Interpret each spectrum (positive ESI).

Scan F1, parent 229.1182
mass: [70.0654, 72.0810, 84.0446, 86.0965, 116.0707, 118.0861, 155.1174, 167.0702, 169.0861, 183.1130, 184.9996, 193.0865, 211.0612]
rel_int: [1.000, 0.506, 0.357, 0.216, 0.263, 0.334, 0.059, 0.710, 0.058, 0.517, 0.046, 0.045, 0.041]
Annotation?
Likely formula C10H16N2O4 ([M+H]+, ion C10H17N2O4+). Likely class: Carboxylic acids and derivatives. It comes off at 40 s.
Annotated peaks: 183.1130 = C9H15N2O2+; 169.0861 = C9H13O3+; 167.0702 = C9H11O3+; 155.1174 = C8H15N2O+; 118.0861 = C5H12NO2+; 116.0707 = C5H10NO2+; 86.0965 = C5H12N+; 84.0446 = C4H6NO+; 72.0810 = C4H10N+; 70.0654 = C4H8N+
Structure candidates for C10H16N2O4 [M+H]+, most likely first: Pyroglutamylvaline, CC(C)C(NC(=O)C1CCC(=O)N1)C(=O)O, p=30%; 3-(3,6-dioxo-5-propan-2-ylpiperazin-2-yl)propanoic acid, CC(C)C1NC(=O)C(CCC(=O)O)NC1=O, p=5%; not listed, p=65%

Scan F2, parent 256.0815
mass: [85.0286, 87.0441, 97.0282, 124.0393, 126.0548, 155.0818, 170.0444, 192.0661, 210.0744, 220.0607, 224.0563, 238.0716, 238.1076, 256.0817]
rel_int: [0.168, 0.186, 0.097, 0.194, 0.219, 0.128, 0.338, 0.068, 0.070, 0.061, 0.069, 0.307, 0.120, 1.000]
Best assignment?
Likely formula C11H13NO6 ([M+H]+, ion C11H14NO6+). It comes off at 26 s.
Annotated peaks: 256.0817 = C11H14NO6+ precursor; 238.0716 = C11H12NO5+; 220.0607 = C11H10NO4+; 192.0661 = C10H10NO3+; 170.0444 = C7H8NO4+; 126.0548 = C6H8NO2+; 124.0393 = C6H6NO2+; 97.0282 = C5H5O2+; 87.0441 = C4H7O2+; 85.0286 = C4H5O2+

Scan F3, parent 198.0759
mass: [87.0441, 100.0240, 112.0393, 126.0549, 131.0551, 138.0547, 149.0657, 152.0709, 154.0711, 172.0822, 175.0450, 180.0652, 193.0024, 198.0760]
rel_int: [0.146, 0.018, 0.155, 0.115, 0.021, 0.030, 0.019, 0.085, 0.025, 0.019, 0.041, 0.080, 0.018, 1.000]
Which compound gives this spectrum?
Composition C9H12NO4+; not identified further. It comes off at 25 s.
Annotated peaks: 198.0760 = C9H12NO4+ precursor; 180.0652 = C9H10NO3+; 152.0709 = C8H10NO2+; 138.0547 = C7H8NO2+; 126.0549 = C6H8NO2+; 112.0393 = C5H6NO2+; 87.0441 = C4H7O2+

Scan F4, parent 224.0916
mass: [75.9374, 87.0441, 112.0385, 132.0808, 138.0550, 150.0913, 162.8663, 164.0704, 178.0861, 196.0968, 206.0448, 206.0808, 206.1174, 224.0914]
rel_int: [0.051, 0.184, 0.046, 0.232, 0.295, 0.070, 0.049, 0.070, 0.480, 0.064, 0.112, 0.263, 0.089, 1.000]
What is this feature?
Likely formula C11H13NO4 ([M+H]+, ion C11H14NO4+). It comes off at 29 s.
Annotated peaks: 224.0914 = C11H14NO4+ precursor; 206.0808 = C11H12NO3+; 196.0968 = C10H14NO3+; 178.0861 = C10H12NO2+; 164.0704 = C9H10NO2+; 150.0913 = C9H12NO+; 138.0550 = C7H8NO2+; 132.0808 = C9H10N+; 112.0385 = C5H6NO2+; 87.0441 = C4H7O2+
Structure candidates for C11H13NO4 [M+H]+, most likely first: 2-[[carboxy(phenyl)methyl]amino]propanoic acid, CC(NC(C(=O)O)c1ccccc1)C(=O)O, p=13%; not listed, p=87%

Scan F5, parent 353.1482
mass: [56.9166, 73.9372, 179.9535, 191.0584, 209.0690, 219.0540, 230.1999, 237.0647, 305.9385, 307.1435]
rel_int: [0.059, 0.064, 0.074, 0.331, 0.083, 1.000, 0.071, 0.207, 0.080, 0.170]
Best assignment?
Unknown. It comes off at 34 s.

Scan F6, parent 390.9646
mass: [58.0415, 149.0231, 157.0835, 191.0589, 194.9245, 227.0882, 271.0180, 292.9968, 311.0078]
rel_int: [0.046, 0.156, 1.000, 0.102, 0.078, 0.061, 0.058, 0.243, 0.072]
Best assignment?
Unknown. It comes off at 34 s.

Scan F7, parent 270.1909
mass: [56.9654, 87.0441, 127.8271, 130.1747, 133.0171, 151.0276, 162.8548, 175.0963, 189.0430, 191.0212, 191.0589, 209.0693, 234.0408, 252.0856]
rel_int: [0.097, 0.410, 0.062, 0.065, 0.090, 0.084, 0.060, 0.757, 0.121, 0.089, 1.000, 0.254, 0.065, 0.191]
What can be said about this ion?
Unassigned. It comes off at 32 s.

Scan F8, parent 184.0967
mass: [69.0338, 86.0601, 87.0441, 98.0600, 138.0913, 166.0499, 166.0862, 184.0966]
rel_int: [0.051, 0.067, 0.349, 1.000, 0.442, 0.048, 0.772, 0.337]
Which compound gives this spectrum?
Composition C9H14NO3+; not identified further. It comes off at 33 s.
Annotated peaks: 184.0966 = C9H14NO3+ precursor; 166.0862 = C9H12NO2+; 138.0913 = C8H12NO+; 98.0600 = C5H8NO+; 87.0441 = C4H7O2+; 86.0601 = C4H8NO+; 69.0338 = C4H5O+

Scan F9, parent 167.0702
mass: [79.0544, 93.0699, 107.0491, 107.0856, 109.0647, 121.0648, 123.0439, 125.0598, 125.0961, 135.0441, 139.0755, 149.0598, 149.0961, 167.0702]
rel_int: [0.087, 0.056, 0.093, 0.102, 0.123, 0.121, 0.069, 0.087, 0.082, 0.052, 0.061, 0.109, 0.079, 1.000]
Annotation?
Composition C9H11O3+; not identified further. May be an in-source fragment. It comes off at 39 s.
Annotated peaks: 167.0702 = C9H11O3+ precursor; 149.0598 = C9H9O2+; 139.0755 = C8H11O2+; 135.0441 = C8H7O2+; 125.0598 = C7H9O2+; 123.0439 = C7H7O2+; 121.0648 = C8H9O+; 109.0647 = C7H9O+; 107.0491 = C7H7O+; 93.0699 = C7H9+; 79.0544 = C6H7+

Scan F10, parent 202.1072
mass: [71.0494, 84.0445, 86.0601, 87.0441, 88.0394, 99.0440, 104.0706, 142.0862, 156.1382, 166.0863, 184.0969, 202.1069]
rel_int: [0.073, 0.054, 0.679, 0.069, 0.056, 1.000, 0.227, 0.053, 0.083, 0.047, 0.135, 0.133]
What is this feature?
Composition C9H16NO4+; not identified further. Likely class: Carboxylic acids and derivatives. It comes off at 33 s.
Annotated peaks: 202.1069 = C9H16NO4+ precursor; 184.0969 = C9H14NO3+; 166.0863 = C9H12NO2+; 142.0862 = C7H12NO2+; 104.0706 = C4H10NO2+; 99.0440 = C5H7O2+; 88.0394 = C3H6NO2+; 87.0441 = C4H7O2+; 86.0601 = C4H8NO+; 84.0445 = C4H6NO+; 71.0494 = C4H7O+

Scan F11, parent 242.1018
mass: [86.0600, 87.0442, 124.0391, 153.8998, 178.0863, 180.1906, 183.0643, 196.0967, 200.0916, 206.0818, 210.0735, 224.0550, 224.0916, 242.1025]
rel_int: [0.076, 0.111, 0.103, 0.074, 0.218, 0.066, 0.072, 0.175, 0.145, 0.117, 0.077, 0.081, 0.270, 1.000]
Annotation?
Composition C11H16NO5+; not identified further. It comes off at 37 s.
Annotated peaks: 242.1025 = C11H16NO5+ precursor; 224.0916 = C11H14NO4+; 206.0818 = C11H12NO3+; 200.0916 = C9H14NO4+; 196.0967 = C10H14NO3+; 183.0643 = C9H11O4+; 178.0863 = C10H12NO2+; 124.0391 = C6H6NO2+; 87.0442 = C4H7O2+; 86.0600 = C4H8NO+

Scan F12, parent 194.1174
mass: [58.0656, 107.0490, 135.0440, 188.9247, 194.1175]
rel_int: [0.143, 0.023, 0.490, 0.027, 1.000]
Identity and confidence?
Likely formula C11H16NO2 ([M]+, ion C11H16NO2+). It comes off at 38 s.
Annotated peaks: 194.1175 = C11H16NO2+ precursor; 135.0440 = C8H7O2+; 107.0490 = C7H7O+; 58.0656 = C3H8N+
Structure candidates for C11H16NO2 [M]+, most likely first: (4-carboxyphenyl)methyl-trimethylazanium, C[N+](C)(C)Cc1ccc(C(=O)O)cc1, p=51%; (3-carboxyphenyl)methyl-trimethylazanium, C[N+](C)(C)Cc1cccc(C(=O)O)c1, p=6%; not listed, p=43%

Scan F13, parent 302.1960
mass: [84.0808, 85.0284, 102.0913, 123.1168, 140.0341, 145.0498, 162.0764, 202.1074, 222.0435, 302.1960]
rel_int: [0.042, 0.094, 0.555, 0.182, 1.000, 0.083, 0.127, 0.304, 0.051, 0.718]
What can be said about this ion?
Composition C15H28NO5+; not identified further. It comes off at 30 s.
Annotated peaks: 302.1960 = C15H28NO5+ precursor; 202.1074 = C9H16NO4+; 162.0764 = C6H12NO4+; 145.0498 = C6H9O4+; 140.0341 = C6H6NO3+; 123.1168 = C9H15+; 102.0913 = C5H12NO+; 85.0284 = C4H5O2+; 84.0808 = C5H10N+
Structure candidates for C15H27NO5 [M+H]+, most likely first: CC1(C)CC(O)CC(C)(C)N1CCOC(=O)CCC(=O)O, p=17%; CC1(C)CC(OC(=O)CCC(=O)O)CC(C)(C)N1CCO, p=5%; not listed, p=78%

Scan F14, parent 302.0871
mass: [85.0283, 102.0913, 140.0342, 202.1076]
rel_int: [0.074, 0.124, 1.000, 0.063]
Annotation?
Composition C12H16NO8+; not identified further. It comes off at 26 s.
Annotated peaks: 202.1076 = C9H16NO4+; 140.0342 = C6H6NO3+; 102.0913 = C5H12NO+; 85.0283 = C4H5O2+

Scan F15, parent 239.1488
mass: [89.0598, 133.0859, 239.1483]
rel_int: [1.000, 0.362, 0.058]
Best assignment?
Composition C10H23O6+; not identified further. Likely class: Organooxygen compounds. May be an in-source fragment. It comes off at 37 s.
Annotated peaks: 239.1483 = C10H23O6+ precursor; 133.0859 = C6H13O3+; 89.0598 = C4H9O2+

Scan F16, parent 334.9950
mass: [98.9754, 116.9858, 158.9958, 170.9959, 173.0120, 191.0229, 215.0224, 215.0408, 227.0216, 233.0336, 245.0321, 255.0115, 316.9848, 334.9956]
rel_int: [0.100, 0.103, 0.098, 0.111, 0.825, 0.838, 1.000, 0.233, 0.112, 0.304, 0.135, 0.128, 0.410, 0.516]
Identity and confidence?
Not annotated. It comes off at 24 s.

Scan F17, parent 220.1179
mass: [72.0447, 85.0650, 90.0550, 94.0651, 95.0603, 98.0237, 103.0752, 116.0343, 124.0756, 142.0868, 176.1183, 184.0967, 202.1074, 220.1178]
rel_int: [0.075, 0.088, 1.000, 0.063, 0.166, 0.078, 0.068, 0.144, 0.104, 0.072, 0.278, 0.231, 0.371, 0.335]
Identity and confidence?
[M+H]+, C9H17NO5, C(=O)(NCCC(=O)O)C(O)C(C)(C)CO, pantothenic acid [level 2] A positional isomer or stereoisomer could give the same spectrum. Belongs to Organic oxygen compounds / Organooxygen compounds. It comes off at 29 s.
Annotated peaks: 220.1178 = C9H18NO5+ precursor; 202.1074 = C9H16NO4+; 184.0967 = C9H14NO3+; 142.0868 = C7H12NO2+; 124.0756 = C7H10NO+; 116.0343 = C4H6NO3+ from *C(=O)NCCC(=O)O; 103.0752 = C5H11O2+ from *C(O)C(C)(C)CO; 98.0237 = C4H4NO2+; 90.0550 = C3H8NO2+; 85.0650 = C5H9O+; 72.0447 = C3H6NO+

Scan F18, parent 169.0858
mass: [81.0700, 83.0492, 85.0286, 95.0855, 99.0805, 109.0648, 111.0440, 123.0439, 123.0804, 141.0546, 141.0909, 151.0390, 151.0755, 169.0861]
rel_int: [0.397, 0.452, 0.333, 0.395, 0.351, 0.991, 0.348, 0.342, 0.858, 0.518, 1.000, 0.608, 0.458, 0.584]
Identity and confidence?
Likely formula C9H12O3 ([M+H]+, ion C9H13O3+). It comes off at 35 s.
Annotated peaks: 169.0861 = C9H13O3+ precursor; 151.0755 = C9H11O2+; 141.0909 = C8H13O2+; 141.0546 = C7H9O3+; 123.0804 = C8H11O+; 123.0439 = C7H7O2+; 111.0440 = C6H7O2+; 109.0648 = C7H9O+; 99.0805 = C6H11O+; 95.0855 = C7H11+; 85.0286 = C4H5O2+; 83.0492 = C5H7O+; 81.0700 = C6H9+
Structure candidates for C9H12O3 [M+H]+, most likely first: Epoxyoxophorone, CC1(C)CC(=O)C2OC2(C)C1=O, p=40%; 2-ethylidene-3-(2-oxoethyl)pentanedial, CC=C(C=O)C(CC=O)CC=O, p=5%; 3-methyl-4,7-dioxooct-2-enal, CC(=O)CCC(=O)C(C)=CC=O, p=5%; CC1(C)CC(=O)C2OC2(C=O)C1, p=4%; not listed, p=46%

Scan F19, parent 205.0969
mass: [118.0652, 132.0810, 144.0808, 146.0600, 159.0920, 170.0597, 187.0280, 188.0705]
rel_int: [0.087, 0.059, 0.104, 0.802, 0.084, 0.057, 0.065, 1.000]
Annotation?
[M+H]+ of Tryptophan (C11H12N2O2); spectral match. NC(Cc1c[nH]c2ccccc12)C(=O)O Could also be O=C(O)CNCc1c[nH]c2ccccc12. Compound class: Organoheterocyclic compounds > Indoles and derivatives. It comes off at 45 s.
Annotated peaks: 188.0705 = C11H10NO2+; 170.0597 = C11H8NO+; 159.0920 = C10H11N2+; 146.0600 = C9H8NO+; 144.0808 = C10H10N+; 132.0810 = C9H10N+; 118.0652 = C8H8N+

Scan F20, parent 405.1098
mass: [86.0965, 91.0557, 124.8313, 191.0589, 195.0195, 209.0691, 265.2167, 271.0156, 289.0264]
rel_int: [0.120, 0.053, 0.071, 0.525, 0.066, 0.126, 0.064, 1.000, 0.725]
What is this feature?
Unassigned. It comes off at 34 s.

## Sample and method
Organism: Homo sapiens
MS platform: Q Exactive
Preparation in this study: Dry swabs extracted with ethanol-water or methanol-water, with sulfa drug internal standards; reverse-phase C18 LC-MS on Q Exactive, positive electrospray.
Clinical group: Staphylococcus aureus device infection
Time: day 2
Material: nasal cavity swab
Method: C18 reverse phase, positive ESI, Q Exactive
Treatment: bacteriophage therapy with antibiotics
Extract: ethanol-water (1:1)
Title: Bacteriophage
